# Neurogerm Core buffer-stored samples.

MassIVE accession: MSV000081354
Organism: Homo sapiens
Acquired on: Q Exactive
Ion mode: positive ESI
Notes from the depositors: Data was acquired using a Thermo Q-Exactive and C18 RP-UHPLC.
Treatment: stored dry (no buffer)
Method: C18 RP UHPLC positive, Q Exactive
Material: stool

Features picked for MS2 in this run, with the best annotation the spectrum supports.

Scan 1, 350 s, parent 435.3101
69.0702 876 C5H9+
71.0858 454 C5H11+
79.0543 372 C6H7+
81.0700 403 C6H9+
93.0698 575 C7H9+
95.0855 634 C7H11+
99.0805 291 C6H11O+
105.0697 231 C8H9+
107.0491 308 C7H7O+
107.0855 420 C8H11+
109.1012 204 C8H13+
119.0856 233 C9H11+
121.0649 258 C8H9O+
121.1013 272 C9H13+
123.0803 422 C8H11O+
131.0854 281 C10H11+
133.1012 337 C10H13+
135.1167 999 C10H15+
139.1116 348 C9H15O+
149.1324 235 C11H17+
159.1168 339 C12H15+
177.1276 564 C12H17O+
243.1738 241 C17H23O+
261.1846 446 C17H25O2+
267.1742 218
285.1845 762
303.1952 247 C19H27O3+
321.2052 294 C19H29O4+
What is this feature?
Ion formula C26H43O5+; adduct and structure open. Estimated probability 0.92.

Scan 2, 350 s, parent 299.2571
55.0547 277 C4H7+
57.0703 444 C4H9+
67.0546 262 C5H7+
69.0702 999 C5H9+
71.0858 265 C5H11+
81.0700 597 C6H9+
83.0856 980 C6H11+
93.0698 183 C7H9+
95.0855 640 C7H11+
97.1011 979 C7H13+
107.0855 215 C8H11+
109.1012 384 C8H13+
111.1168 484 C8H15+
119.0854 231 C9H11+
121.1011 252 C9H13+
123.1167 295 C9H15+
133.1012 346 C10H13+
135.1165 223 C10H15+
147.1169 275 C11H15+
149.1326 207 C11H17+
161.1324 288 C12H17+
163.1481 180 C12H19+
165.1271 205
175.1479 249
245.2262 517 C18H29+
263.2365 364 C18H31O+
276.1542 191
282.2782 227
Which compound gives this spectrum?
Ion formula C18H35O3+; adduct and structure open. Estimated probability 1.00.

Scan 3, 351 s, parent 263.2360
57.0704 105 C4H9+
67.0546 287 C5H7+
69.0702 94 C5H9+
79.0542 65 C6H7+
81.0700 722 C6H9+
83.0857 102 C6H11+
93.0700 183 C7H9+
95.0856 684 C7H11+
97.1014 56 C7H13+
105.0701 86 C8H9+
107.0857 189 C8H11+
109.1013 400 C8H13+
119.0852 238 C9H11+
121.1010 453 C9H13+
123.1169 248 C9H15+
133.0648 77
133.1014 278 C10H13+
135.1170 106 C10H15+
137.1327 182 C10H17+
147.1172 198 C11H15+
161.1318 115 C12H17+
163.1480 81 C12H19+
189.1642 54 C14H21+
205.0495 74
217.1586 56
245.1550 60
245.2260 532 C18H29+
263.2363 999 C18H31O+ precursor
Which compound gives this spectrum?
Ion formula C18H31O+; adduct and structure open. Likely class: Fatty Acyls. Estimated probability 1.00. Possibly an in-source product of 2.

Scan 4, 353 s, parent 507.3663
67.0545 453 C5H7+
69.0702 546 C5H9+
79.0543 297 C6H7+
81.0700 999 C6H9+
83.0856 233 C6H11+
85.0649 296 C5H9O+
93.0698 553 C7H9+
95.0854 964 C7H11+
97.0647 225 C6H9O+
99.0803 367 C6H11O+
105.0698 236 C8H9+
107.0855 531 C8H11+
109.1012 582 C8H13+
119.0856 481 C9H11+
121.1012 584 C9H13+
131.0855 287 C10H11+
133.1012 476 C10H13+
135.1163 316 C10H15+
137.0957 251 C9H13O+
145.1012 362 C11H13+
147.1169 350 C11H15+
149.0962 313 C10H13O+
159.1160 321 C12H15+
161.1330 279 C12H17+
165.0910 255 C10H13O2+
185.1325 234 C14H17+
221.1532 321 C14H21O2+
249.1844 295 C16H25O2+
Which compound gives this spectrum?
Ion formula C30H51O6+; adduct and structure open. Estimated probability 1.00.

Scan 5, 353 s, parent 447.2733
69.0338 365
81.0700 724 C6H9+
83.0492 440
93.0699 551 C7H9+
95.0854 546 C7H11+
105.0698 565 C8H9+
107.0855 504 C8H11+
109.1011 452 C8H13+
119.0854 999 C9H11+
121.1012 784 C9H13+
133.1012 450 C10H13+
135.1166 233 C10H15+
139.0752 241 C8H11O2+
145.1011 485 C11H13+
147.1168 399 C11H15+
149.1326 243
151.0753 739
157.1011 323 C12H13+
159.1169 519 C12H15+
161.1326 264 C12H17+
169.1011 225 C13H13+
171.1168 252 C13H15+
177.0910 258
187.1481 425
189.1636 493
191.1066 933 C12H15O2+
205.1225 420 C13H17O2+
447.2720 480 C26H39O6+ precursor
Which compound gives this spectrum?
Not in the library, but it fragments like Gamabufotalin (CC12CCC(O)CC1CCC1C2C(O)CC2(C)C(c3ccc(=O)oc3)CCC12O) offset by +44.0262 = +C2H4O. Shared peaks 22, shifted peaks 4. Formula C26H38O6, [M+H]+. Treat the relationship as a lead only.

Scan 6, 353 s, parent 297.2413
55.0547 206 C4H7+
57.0703 214 C4H9+
67.0545 561 C5H7+
69.0702 554 C5H9+
71.0856 214 C5H11+
79.0544 248 C6H7+
81.0700 879 C6H9+
83.0856 230 C6H11+
93.0699 405 C7H9+
95.0855 999 C7H11+
97.1012 203 C7H13+
107.0855 387 C8H11+
109.1013 571 C8H13+
121.1012 790 C9H13+
123.1165 328 C9H15+
133.1009 190 C10H13+
135.1170 533 C10H15+
137.1323 206 C10H17+
139.1118 400 C9H15O+
147.1165 230 C11H15+
149.0962 238 C10H13O+
149.1324 240 C11H17+
161.1324 168 C12H17+
232.9283 188
233.2266 342 C17H29+
243.2101 322 C18H27+
261.2207 474 C18H29O+
279.2315 985 C18H31O2+
Identity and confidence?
Ion formula C18H33O3+; adduct and structure open. Estimated probability 1.00.

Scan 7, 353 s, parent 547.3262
124.0756 98 C7H10NO+
134.0964 129 C9H12N+
136.1121 999 C9H14N+
259.1801 636 C16H23N2O+
260.1833 44
301.1538 456 C17H21N2O3+
Best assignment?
C32H43N4O4+; most likely C32H42N4O4 as [M+H]+. No structure assigned. Likely class: Tetrapyrroles and derivatives. Estimated probability 0.97.

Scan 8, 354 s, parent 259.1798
81.0699 32 C6H9+
122.0966 179 C8H12N+
124.0760 130 C7H10NO+
134.0966 194 C9H12N+
136.1121 680 C9H14N+
188.1073 99 C12H14NO+
230.1411 75 C14H18N2O+•
242.1550 28 C16H20NO+
243.1497 29 C15H19N2O+
244.1546 29
259.1801 999 C16H23N2O+ precursor
Best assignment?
Ion formula C16H23N2O+; adduct and structure open. Estimated probability 0.99.
